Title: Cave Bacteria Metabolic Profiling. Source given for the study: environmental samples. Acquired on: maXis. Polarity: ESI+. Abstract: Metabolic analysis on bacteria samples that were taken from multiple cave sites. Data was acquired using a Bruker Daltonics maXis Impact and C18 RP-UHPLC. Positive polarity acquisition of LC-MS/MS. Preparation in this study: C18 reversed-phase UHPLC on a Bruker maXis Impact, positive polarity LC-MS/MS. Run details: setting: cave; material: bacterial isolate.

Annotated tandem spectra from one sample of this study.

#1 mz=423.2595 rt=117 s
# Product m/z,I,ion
116.071,15,C5H10NO2+
183.149,19,C10H19N2O+
184.153,3,
211.144,8,C11H19N2O2+
213.123,100,C10H17N2O3+
214.127,8,
217.118,4,
Result: Ion C21H35N4O5+, likely [M+H]+ of C21H34N4O5; structure open. Class: Polypeptides.
Ranked candidates for C21H34N4O5 [M+H]+: 8% CCC(C)C(NC(=O)C1CCCN1)C(=O)N1CCCC1C(=O)N1CCCC1C(=O)O (in silico); 4% CC(C)CC(NC(=O)C1CCCN1)C(=O)N1CCCC1C(=O)N1CCCC1C(=O)O (in silico); 88% other

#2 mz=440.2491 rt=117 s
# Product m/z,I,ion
116.071,20,C5H10NO2+
167.081,33,C8H11N2O2+
184.108,31,C8H14N3O2+
196.060,28,
212.102,100,C9H14N3O3+
213.087,36,C9H13N2O4+
213.121,30,
229.154,26,C11H21N2O3+
230.112,27,
327.165,37,C14H23N4O5+ (loss of C6H11NO)
Result: Ion C20H34N5O6+, likely [M+H]+ of C20H33N5O6; structure open.
Ranked candidates for C20H33N5O6 [M+H]+: 7% CCC(C)C(N)C(=O)N1CCCC1C(=O)NC(CC(N)=O)C(=O)N1CCCC1C(=O)O (in silico); 5% CC(C)CC(N)C(=O)N1CCCC1C(=O)NC(CC(N)=O)C(=O)N1CCCC1C(=O)O (in silico); 88% other

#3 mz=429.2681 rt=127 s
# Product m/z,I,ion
86.097,39,C5H12N+
169.134,23,C9H17N2O+
183.149,70,C10H19N2O+
197.127,36,C10H17N2O2+
199.182,33,C11H23N2O+
203.102,100,C8H15N2O4+
211.143,43,C11H19N2O2+
217.118,99,C9H17N2O4+
244.129,27,C10H18N3O4+ (loss of C10H19NO2)
314.169,57,C14H24N3O5+ (loss of C6H13NO)
Result: Ion formula C20H37N4O6+; adduct and structure open.

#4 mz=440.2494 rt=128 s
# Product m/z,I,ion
167.082,24,C8H11N2O2+
184.107,29,C8H14N3O2+
195.076,16,C9H11N2O3+
196.060,19,
212.103,100,C9H14N3O3+
213.087,24,C9H13N2O4+
213.120,15,C5H17N4O5+
229.155,35,C11H21N2O3+
230.113,18,C9H16N3O4+
327.165,29,C14H23N4O5+ (loss of C6H11NO)
Result: Ion C20H34N5O6+, likely [M+H]+ of C20H33N5O6; structure open.

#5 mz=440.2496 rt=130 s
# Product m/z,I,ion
167.081,33,C8H11N2O2+
184.107,32,C8H14N3O2+
195.076,17,C9H11N2O3+
196.061,30,
211.144,15,C11H19N2O2+
212.103,100,C9H14N3O3+
213.087,30,C9H13N2O4+
229.153,19,C11H21N2O3+
230.113,24,C9H16N3O4+
327.165,36,C14H23N4O5+ (loss of C6H11NO)
Result: Ion C20H34N5O6+, likely [M+H]+ of C20H33N5O6; structure open.
Ranked candidates for C20H33N5O6 [M+H]+: 6% CC(C)CC(N)C(=O)N1CCCC1C(=O)NC(CC(N)=O)C(=O)N1CCCC1C(=O)O (in silico); 4% CCC(C)C(N)C(=O)N1CCCC1C(=O)NC(CC(N)=O)C(=O)N1CCCC1C(=O)O (in silico); 90% other

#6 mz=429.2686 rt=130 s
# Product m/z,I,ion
86.097,16,C5H12N+
183.149,33,C10H19N2O+
197.128,19,C10H17N2O2+
199.180,14,C11H23N2O+
203.102,100,C8H15N2O4+
211.144,18,C11H19N2O2+
215.137,12,C10H19N2O3+
217.118,43,C9H17N2O4+
244.128,11,C10H18N3O4+ (loss of C10H19NO2)
314.170,20,C14H24N3O5+ (loss of C6H13NO)
Result: Ion C20H37N4O6+, likely [M+H]+ of C20H36N4O6; structure open.

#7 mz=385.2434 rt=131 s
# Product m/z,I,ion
127.087,17,C6H11N2O+
169.133,26,C9H17N2O+
183.149,100,C10H19N2O+
189.124,28,C8H17N2O3+ (loss of C10H16N2O2)
195.076,19,C9H11N2O3+ (loss of C9H22N2O2)
197.129,30,C10H17N2O2+ (loss of C8H16N2O3)
211.144,44,C11H19N2O2+ (loss of C7H14N2O3)
229.154,32,C11H21N2O3+ (loss of C7H12N2O2)
244.164,34,C11H22N3O3+ (loss of C7H11NO2)
286.175,91,C13H24N3O4+ (loss of C5H9NO)
Result: Ion C18H33N4O5+, likely [M+H]+ of C18H32N4O5; structure open.
Ranked candidates for C18H32N4O5 [M+H]+: 17% CC(C)CC(NC(=O)C1CCCN1C(=O)C(N)C(C)C)C(=O)NCC(=O)O (in silico); 5% CCC(C)C(NC(=O)C1CCCN1C(=O)C(N)C(C)C)C(=O)NCC(=O)O (in silico); 78% other

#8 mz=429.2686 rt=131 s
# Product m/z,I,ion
86.097,19,C5H12N+
169.133,14,C9H17N2O+
183.150,32,C10H19N2O+
197.128,18,C10H17N2O2+
199.180,19,C11H23N2O+
203.103,100,C8H15N2O4+
211.144,19,C11H19N2O2+
217.118,35,C9H17N2O4+
244.128,12,C10H18N3O4+ (loss of C10H19NO2)
314.170,15,C14H24N3O5+ (loss of C6H13NO)
Result: Ion C20H37N4O6+, likely [M+H]+ of C20H36N4O6; structure open.

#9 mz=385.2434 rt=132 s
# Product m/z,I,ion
127.086,13,C6H11N2O+
169.133,20,C9H17N2O+
183.149,100,C10H19N2O+
189.124,20,C8H17N2O3+ (loss of C10H16N2O2)
195.076,11,C9H11N2O3+ (loss of C9H22N2O2)
197.128,19,C10H17N2O2+ (loss of C8H16N2O3)
211.144,31,C11H19N2O2+ (loss of C7H14N2O3)
229.154,23,C11H21N2O3+ (loss of C7H12N2O2)
244.165,23,C11H22N3O3+ (loss of C7H11NO2)
286.176,54,C13H24N3O4+ (loss of C5H9NO)
Result: Ion C18H33N4O5+, likely [M+H]+ of C18H32N4O5; structure open.
Ranked candidates for C18H32N4O5 [M+H]+: 17% CC(C)CC(NC(=O)C1CCCN1C(=O)C(N)C(C)C)C(=O)NCC(=O)O (in silico); 5% CCC(C)C(NC(=O)C1CCCN1C(=O)C(N)C(C)C)C(=O)NCC(=O)O (in silico); 78% other

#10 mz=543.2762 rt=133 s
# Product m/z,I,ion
187.071,27,
198.123,23,C9H16N3O2+
213.087,24,
226.118,79,C10H16N3O3+
244.128,41,C10H18N3O4+
258.108,23,
259.093,28,
276.117,31,
332.144,29,
373.171,100,
Result: Ion C23H39N6O9+, likely [M+H]+ of C23H38N6O9; structure open.

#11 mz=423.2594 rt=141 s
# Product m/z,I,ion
116.070,15,C5H10NO2+
141.103,5,C7H13N2O+
157.097,5,C7H13N2O2+
183.149,19,C10H19N2O+
185.092,5,C8H13N2O3+
211.144,7,C11H19N2O2+
213.124,100,C10H17N2O3+
214.126,9,
253.119,4,C12H17N2O4+ (loss of C9H18N2O)
350.171,5,C17H24N3O5+ (loss of C4H11N)
Result: Ion C21H35N4O5+, likely [M+H]+ of C21H34N4O5; structure open.
Ranked candidates for C21H34N4O5 [M+H]+: 8% CCC(C)C(NC(=O)C1CCCN1)C(=O)N1CCCC1C(=O)N1CCCC1C(=O)O (in silico); 4% CC(C)CC(NC(=O)C1CCCN1)C(=O)N1CCCC1C(=O)N1CCCC1C(=O)O (in silico); 88% other

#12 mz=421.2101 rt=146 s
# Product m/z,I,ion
116.071,13,C5H10NO2+
141.102,14,C7H13N2O+
157.097,13,C7H13N2O2+
166.086,13,C9H12NO2+
173.128,14,C8H17N2O2+
183.149,20,C10H19N2O+
185.092,13,C8H13N2O3+
213.124,100,C10H17N2O3+
253.119,16,C12H17N2O4+ (loss of C8H12N2O2)
350.170,18,C17H24N3O5+ (loss of C3H5NO)
Result: Ion C20H29N4O6+, likely [M+H]+ of C20H28N4O6; structure open.
Ranked candidates for C20H28N4O6 [M+H]+: 10% CC(N)C(=O)N1CCCC1C(=O)NC(CO)C(=O)NC(Cc1ccccc1)C(=O)O (in silico); 90% other

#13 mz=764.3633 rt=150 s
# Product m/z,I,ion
196.061,14,
217.133,32,C13H17N2O+
244.166,66,C11H22N3O3+
259.074,11,
277.085,33,
314.170,10,
488.285,33,
700.365,32,
701.367,14,
764.364,100,C35H54N7O10S+ (precursor)
Result: Ion C35H54N7O10S+, likely [M+H]+ of C35H53N7O10S; structure open.

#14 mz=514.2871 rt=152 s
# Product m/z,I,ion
155.082,72,C7H11N2O2+
169.134,23,C9H17N2O+
187.071,27,C7H11N2O4+
197.128,30,C10H17N2O2+
243.134,37,C11H19N2O4+
256.130,17,C11H18N3O4+
284.124,100,C12H18N3O5+
383.192,19,
415.219,91,C18H31N4O7+ (loss of C5H9NO)
514.286,37,C23H40N5O8+ (precursor)
Result: Ion C23H40N5O8+, likely [M+H]+ of C23H39N5O8; structure open.

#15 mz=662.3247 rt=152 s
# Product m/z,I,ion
147.077,15,C5H11N2O3+
203.103,16,
244.130,100,
245.132,12,
249.098,24,
306.120,76,
391.208,40,
392.210,9,
419.203,30,
662.323,27,C29H44N9O9+ (precursor)
Result: Ion C29H44N9O9+, likely [M+H]+ of C29H43N9O9; structure open.
Ranked candidates for C29H43N9O9 [M+H]+: 12% CC(C)CC(NC(=O)CNC(=O)C(Cc1cnc[nH]1)NC(=O)C1CCC(=O)N1)C(=O)N1CCCC1C(=O)NC(CCC(N)=O)C(=O)O (in silico); 9% CCC(C)C(NC(=O)CNC(=O)C(Cc1cnc[nH]1)NC(=O)C1CCC(=O)N1)C(=O)N1CCCC1C(=O)NC(CCC(N)=O)C(=O)O (in silico); 79% other

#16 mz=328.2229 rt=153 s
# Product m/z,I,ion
86.097,5,C5H12N+
110.071,8,C5H8N3+
116.071,10,C5H10NO2+
129.101,7,C6H13N2O+ (loss of C10H17NO3)
169.134,12,C9H17N2O+ (loss of C7H13NO3)
183.148,12,C10H19N2O+ (loss of C6H11NO3)
197.128,5,C10H17N2O2+ (loss of C6H13NO2)
215.139,20,C10H19N2O3+ (loss of C6H11NO)
229.155,100,C11H21N2O3+ (loss of C5H9NO)
230.156,16,
Result: Ion C16H30N3O4+, likely [M+H]+ of C16H29N3O4; structure open.
Ranked candidates for C16H29N3O4 [M+H]+: 50% Diprotin B, CC(C)CC(NC(=O)C1CCCN1C(=O)C(N)C(C)C)C(=O)O; 31% CCC(C)C(NC(=O)C1CCCN1C(=O)C(N)C(C)C)C(=O)O; 19% other

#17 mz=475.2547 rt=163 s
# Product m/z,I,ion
116.071,28,C5H10NO2+
136.076,49,C8H10NO+
169.134,53,C9H17N2O+
197.129,62,C10H17N2O2+
233.129,100,C13H17N2O2+
234.131,15,
261.124,48,C14H17N2O3+
279.134,34,C14H19N2O4+ (loss of C10H16N2O2)
360.190,14,C19H26N3O4+ (loss of C5H9NO2)
376.185,16,C19H26N3O5+ (loss of C5H9NO)
Result: Ion C24H35N4O6+, likely [M+H]+ of C24H34N4O6; structure open.
Ranked candidates for C24H34N4O6 [M+H]+: 23% CC(C)C(N)C(=O)N1CCCC1C(=O)NC(Cc1ccc(O)cc1)C(=O)N1CCCC1C(=O)O (in silico); 77% other

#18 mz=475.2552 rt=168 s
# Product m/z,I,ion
116.071,22,C5H10NO2+
136.076,48,C8H10NO+
169.134,44,C9H17N2O+
197.129,58,C10H17N2O2+
233.129,100,C13H17N2O2+
234.131,13,
261.124,52,C14H17N2O3+
279.134,33,C14H19N2O4+ (loss of C10H16N2O2)
360.192,12,C19H26N3O4+ (loss of C5H9NO2)
376.186,18,C19H26N3O5+ (loss of C5H9NO)
Result: Ion C24H35N4O6+, likely [M+H]+ of C24H34N4O6; structure open.
Ranked candidates for C24H34N4O6 [M+H]+: 23% CC(C)C(N)C(=O)N1CCCC1C(=O)NC(Cc1ccc(O)cc1)C(=O)N1CCCC1C(=O)O (in silico); 77% other

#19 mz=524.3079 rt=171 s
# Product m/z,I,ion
126.055,4,
183.150,22,C10H19N2O+
195.113,5,C10H15N2O2+
197.129,5,C10H17N2O2+
211.144,16,C11H19N2O2+
217.119,77,C9H17N2O4+
218.122,7,
312.191,4,
314.172,100,
315.174,13,
Result: Ion C25H42N5O7+, likely [M+H]+ of C25H41N5O7; structure open.
Ranked candidates for C25H41N5O7 [M+H]+: 16% CCC(C)C(NC(=O)C1CCCN1)C(=O)N1CCCC1C(=O)N1CCCC1C(=O)NC(C(=O)O)C(C)O (in silico); 8% CC(C)CC(NC(=O)C1CCCN1)C(=O)N1CCCC1C(=O)N1CCCC1C(=O)NC(C(=O)O)C(C)O (in silico); 76% other

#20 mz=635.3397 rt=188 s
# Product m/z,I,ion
195.113,5,C10H15N2O2+
196.061,4,
211.144,5,C11H19N2O2+
217.120,31,
245.128,7,C14H17N2O2+
296.160,7,
314.171,100,C14H24N3O5+
315.174,15,
419.227,4,
427.253,6,
Result: Ion C30H47N6O9+, likely [M+H]+ of C30H46N6O9; structure open.
Ranked candidates for C30H46N6O9 [M+H]+: 13% CC(C)CC(NC(=O)C1CCCN1C(=O)C1CCC(=O)N1)C(=O)N1CCCC1C(=O)N1CCCC1C(=O)NC(C(=O)O)C(C)O (in silico); 3% CCC(C)C(NC(=O)C1CCCN1C(=O)C1CCC(=O)N1)C(=O)N1CCCC1C(=O)N1CCCC1C(=O)NC(C(=O)O)C(C)O (in silico); 84% other

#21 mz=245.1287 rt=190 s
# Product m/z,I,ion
98.060,10,C5H8NO+ (loss of C9H9NO)
103.055,9,C8H7+ (loss of C6H10N2O2)
120.081,53,C8H10N+ (loss of C6H7NO2)
125.073,9,
153.066,20,C7H9N2O2+ (loss of C7H8)
154.074,100,
155.076,15,
170.096,8,C12H12N+ (loss of C2H5NO2)
172.112,31,C12H14N+ (loss of C2H3NO2)
217.134,11,C13H17N2O+ (loss of CO)
Result: Ion formula C14H17N2O2+; adduct and structure open.

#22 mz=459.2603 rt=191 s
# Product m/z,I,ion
98.060,6,C5H8NO+
126.055,8,C6H8NO2+
169.134,22,C9H17N2O+
195.113,4,C10H15N2O2+
197.129,18,C10H17N2O2+
229.154,3,
263.140,100,C14H19N2O3+ (loss of C10H16N2O2)
264.142,12,
360.193,67,C19H26N3O4+ (loss of C5H9NO)
361.195,11,
Result: Ion C24H35N4O5+, likely [M+H]+ of C24H34N4O5; structure open.
Ranked candidates for C24H34N4O5 [M+H]+: 23% CC(C)C(N)C(=O)N1CCCC1C(=O)N1CCCC1C(=O)NC(Cc1ccccc1)C(=O)O (in silico); 77% other

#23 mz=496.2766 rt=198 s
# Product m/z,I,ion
183.077,20,C8H11N2O3+
183.150,100,C10H19N2O+
184.153,11,
211.144,10,C11H19N2O2+
238.118,13,C11H16N3O3+
266.114,94,C12H16N3O4+
267.116,11,
351.203,81,C17H27N4O4+ (loss of C6H11NO3)
352.205,17,
379.198,8,C18H27N4O5+ (loss of C5H11NO2)
Result: Ion C23H38N5O7+, likely [M+H]+ of C23H37N5O7; structure open. Class: Polypeptides.
Ranked candidates for C23H37N5O7 [M+H]+: 15% CCC(C)C(NC(=O)C1CCCN1C(=O)CNC(=O)C1CCC(=O)N1)C(=O)NC(C(=O)O)C(C)C (in silico); 4% CC(C)CC(NC(=O)C1CCCN1C(=O)CNC(=O)C1CCC(=O)N1)C(=O)NC(C(=O)O)C(C)C (in silico); 81% other

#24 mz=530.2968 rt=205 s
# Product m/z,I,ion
120.081,30,C8H10N+
155.081,44,C7H11N2O2+
183.150,33,C10H19N2O+
217.134,60,C13H17N2O+
229.155,100,C11H21N2O3+
245.129,55,C14H17N2O2+
286.176,80,C13H24N3O4+
316.165,32,
383.229,45,C18H31N4O5+ (loss of C9H9NO)
530.297,45,C27H40N5O6+ (precursor)
Result: Ion C27H40N5O6+, likely [M+H]+ of C27H39N5O6; structure open.
Ranked candidates for C27H39N5O6 [M+H]+: 30% CCC(C)C(NC(=O)C1CCCN1C(=O)CNC(=O)C1CCCN1C(=O)C(N)Cc1ccccc1)C(=O)O; 7% CC(C)CC(NC(=O)C1CCCN1C(=O)CNC(=O)C1CCCN1C(=O)C(N)Cc1ccccc1)C(=O)O (in silico); 63% other

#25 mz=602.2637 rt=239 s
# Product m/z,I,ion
116.071,26,C5H10NO2+
217.133,100,C13H17N2O+
218.137,16,
229.154,23,C11H21N2O3+
245.128,41,C14H17N2O2+
247.129,16,
263.138,19,
326.206,15,
340.131,31,
360.190,17,
Result: Ion C29H40N5O7S+, likely [M+H]+ of C29H39N5O7S; structure open.
Ranked candidates for C29H39N5O7S [M+H]+: 22% CSCCC(NC(=O)C1CCC(=O)N1)C(=O)N1CCCC1C(=O)NC(Cc1ccccc1)C(=O)N1CCCC1C(=O)O (in silico); 78% other

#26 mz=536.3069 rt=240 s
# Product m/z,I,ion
126.056,4,
167.118,3,
183.113,7,C9H15N2O2+
195.112,4,C10H15N2O2+
229.155,100,C11H21N2O3+
230.157,13,
308.158,3,
326.207,73,
327.209,14,
Result: Ion C26H42N5O7+, likely [M+H]+ of C26H41N5O7; structure open. Class: Polypeptides.
Ranked candidates for C26H41N5O7 [M+H]+: 10% CCC(C)C(NC(=O)C1CCCN1C(=O)C1CCCN1C(=O)C(NC(=O)C1CCC(=O)N1)C(C)C)C(=O)O (in silico); 6% CC(C)CC(NC(=O)C1CCCN1C(=O)C1CCCN1C(=O)C(NC(=O)C1CCC(=O)N1)C(C)C)C(=O)O (in silico); 84% other

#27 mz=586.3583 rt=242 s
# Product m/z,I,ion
183.149,74,C10H19N2O+
184.151,12,
211.144,60,C11H19N2O2+
229.154,13,C11H21N2O3+
279.170,15,C15H23N2O3+
308.195,23,
360.192,13,
376.222,27,
473.275,100,
474.277,28,
Result: Ion C31H48N5O6+, likely [M+H]+ of C31H47N5O6; structure open.

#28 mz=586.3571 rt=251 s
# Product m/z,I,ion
183.149,29,C10H19N2O+
211.144,52,C11H19N2O2+
227.117,16,
255.112,31,C15H15N2O2+
263.138,100,
264.142,17,
283.106,25,
324.227,9,
360.189,15,
586.356,10,C31H48N5O6+ (precursor)
Result: Ion C31H48N5O6+, likely [M+H]+ of C31H47N5O6; structure open.
Ranked candidates for C31H47N5O6 [M+H]+: 10% CC(C)CC(N)C(=O)N1CCCC1C(=O)NC(CC(C)C)C(=O)N1CCCC1C(=O)NC(Cc1ccccc1)C(=O)O; 3% CCC(C)C(NC(=O)C1CCCN1C(=O)C(N)CC(C)C)C(=O)N1CCCC1C(=O)NC(Cc1ccccc1)C(=O)O (in silico); 87% other

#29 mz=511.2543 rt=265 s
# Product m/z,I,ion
130.065,15,C9H8N+
227.118,100,C14H15N2O+
228.120,17,
229.154,9,C11H21N2O3+
255.112,84,C15H15N2O2+
256.115,15,
283.107,18,
284.110,4,
Result: Ion C27H35N4O6+, likely [M+H]+ of C27H34N4O6; structure open.

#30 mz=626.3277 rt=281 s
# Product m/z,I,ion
116.071,18,C5H10NO2+
183.149,53,C10H19N2O+
211.144,50,C11H19N2O2+
229.154,16,C11H21N2O3+
273.134,100,
274.136,17,
301.129,59,
398.180,22,
623.029,86,
624.032,35,
Result: Ion C31H44N7O7+, likely [M+H]+ of C31H43N7O7; structure open.

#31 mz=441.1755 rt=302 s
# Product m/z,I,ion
167.060,11,C11H7N2+
185.071,22,C11H9N2O+
195.055,8,C12H7N2O+
213.065,20,C12H9N2O2+
248.117,8,C16H14N3+ (loss of C6H11NO6)
249.122,4,
266.127,100,C16H16N3O+ (loss of C6H9NO5)
267.130,14,
280.144,10,C17H18N3O+ (loss of C5H7NO5)
296.100,14,
Result: Ion C22H25N4O6+, likely [M+H]+ of C22H24N4O6; structure open. Class: Carboxylic acids and derivatives.
Ranked candidates for C22H24N4O6 [M+H]+: 22% CC(C)C(NC(=O)c1cc2c(cn1)[nH]c1ccccc12)C(=O)NC(CCC(=O)O)C(=O)O (in silico); 78% other

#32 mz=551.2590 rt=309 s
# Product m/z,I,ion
147.077,5,C5H11N2O3+
167.062,4,
185.069,4,
213.065,11,
244.129,10,C10H18N3O4+
280.143,100,
281.147,16,
296.101,6,
308.138,29,
309.141,6,
Result: Ion C28H35N6O6+, likely [M+H]+ of C28H34N6O6; structure open.

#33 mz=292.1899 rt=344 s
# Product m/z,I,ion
86.097,7,C5H12N+
107.088,9,
120.081,100,C8H10N+ (loss of C9H16O3)
121.082,11,
129.984,9,
149.066,9,
167.089,10,
171.120,7,
178.077,11,
247.168,8,C16H23O2+ (loss of CH3NO)
Result: Ion C17H26NO3+, likely [M+H]+ of C17H25NO3; structure open.
Ranked candidates for C17H25NO3 [M+H]+: 30% Phe-C8:0, CCCCCCCC(=O)NC(Cc1ccccc1)C(=O)O; 4% 2-[(3-ethyl-4-methylpentanoyl)amino]-3-phenylpropanoic acid, CCC(CC(=O)NC(Cc1ccccc1)C(=O)O)C(C)C; 66% other

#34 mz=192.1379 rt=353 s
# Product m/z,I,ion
91.056,65,C7H7+ (loss of C5H11NO)
92.061,15,
105.075,12,
107.050,30,C7H7O+ (loss of C5H11N)
109.068,12,
119.049,100,C8H7O+ (loss of C4H11N)
120.053,11,
135.044,28,
150.092,11,C9H12NO+ (loss of C3H6)
192.139,18,C12H18NO+ (precursor)
Result: Ion C12H18NO+, likely [M+H]+ of C12H17NO; structure open.
Ranked candidates for C12H17NO [M+H]+: 25% DEET, CCN(CC)C(=O)c1cccc(C)c1; 75% other

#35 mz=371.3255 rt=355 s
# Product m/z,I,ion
82.064,12,C5H8N+
84.081,71,C5H10N+
129.102,93,C6H13N2O+
130.086,100,C6H12NO2+
131.088,18,
147.113,28,C6H15N2O2+
148.119,13,
268.266,17,C17H34NO+ (loss of C4H9NO2)
354.297,17,C21H40NO3+ (loss of NH3)
371.323,54,C21H43N2O3+ (precursor)
Result: Ion formula C21H43N2O3+; adduct and structure open.

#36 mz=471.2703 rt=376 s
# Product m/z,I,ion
95.085,6,C7H11+
98.984,16,H4O4P+
109.103,5,
155.011,18,C3H8O5P+
173.021,14,C3H10O6P+
225.228,4,
299.257,100,C18H35O3+ (loss of C3H9O6P)
300.261,31,
335.153,4,
353.163,6,
Result: [M+H]+ of LPG 15:0, C21H43O9P.

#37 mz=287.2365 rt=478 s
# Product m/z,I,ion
107.087,20,C8H11+ (loss of C12H20O)
129.069,21,C10H9+ (loss of C10H22O)
145.100,22,C11H13+ (loss of C9H18O)
157.101,30,C12H13+ (loss of C8H18O)
161.096,90,C11H13O+ (loss of C9H18)
173.132,28,C13H17+ (loss of C7H14O)
185.132,21,C14H17+ (loss of C6H14O)
217.160,20,C15H21O+ (loss of C5H10)
285.221,88,
287.237,100,C20H31O+ (precursor)
Result: Ion C20H31O+, likely [M+H]+ of C20H30O; structure open.
Ranked candidates for C20H30O [M+H]+: 16% Ferruginol, CC(C)c1cc2c(cc1O)C1(C)CCCC(C)(C)C1CC2; 5% C=C1C(=O)C23CCC4C(C)(C)CCCC4(C)C2CCC1C3; 3% CC(C)c1ccc2c(c1O)CCC1C(C)(C)CCCC21C; 3% CCC1C2C=CC3=CC(=O)CCC3C2CCC1(C)C(C)C; 3% CC(=O)C1=CCC2C1CC(C)=CC1C(C(C)C)CCC12C; 70% other

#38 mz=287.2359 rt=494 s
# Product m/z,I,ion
91.056,19,C7H7+ (loss of C13H24O)
116.065,20,
121.102,18,C9H13+ (loss of C11H18O)
131.086,31,C10H11+ (loss of C10H20O)
135.082,97,C9H11O+ (loss of C11H20)
157.101,18,C12H13+ (loss of C8H18O)
161.101,20,
173.133,24,C13H17+ (loss of C7H14O)
285.220,20,
287.238,100,C20H31O+ (precursor)
Result: Ion formula C20H31O+; adduct and structure open.

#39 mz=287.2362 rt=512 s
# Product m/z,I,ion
133.103,23,C10H13+ (loss of C10H18O)
136.084,23,
147.121,18,
161.133,23,C12H17+ (loss of C8H14O)
173.133,19,C13H17+ (loss of C7H14O)
187.150,18,C14H19+ (loss of C6H12O)
213.161,17,
269.226,26,C20H29+ (loss of H2O)
285.217,23,
287.234,100,C20H31O+ (precursor)
Result: Ion formula C20H31O+; adduct and structure open.
